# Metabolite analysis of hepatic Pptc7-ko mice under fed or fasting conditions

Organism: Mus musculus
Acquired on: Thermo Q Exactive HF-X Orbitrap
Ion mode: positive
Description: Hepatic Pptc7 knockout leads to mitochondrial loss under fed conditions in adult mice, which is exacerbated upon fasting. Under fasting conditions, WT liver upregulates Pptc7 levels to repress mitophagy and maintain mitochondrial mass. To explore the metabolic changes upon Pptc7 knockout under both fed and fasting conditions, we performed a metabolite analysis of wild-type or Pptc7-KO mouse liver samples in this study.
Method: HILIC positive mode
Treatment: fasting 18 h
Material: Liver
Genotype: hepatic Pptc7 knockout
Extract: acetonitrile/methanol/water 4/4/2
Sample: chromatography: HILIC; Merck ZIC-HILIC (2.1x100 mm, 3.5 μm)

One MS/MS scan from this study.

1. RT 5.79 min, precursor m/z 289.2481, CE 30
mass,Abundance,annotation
88.0762,3,
106.0865,4,C4H12NO2+
200.1644,100,C11H22NO2+
What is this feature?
C15H33N2O3+ fits the precursor and fragments; [M+H]+ of C15H32N2O3. Structure not assigned.
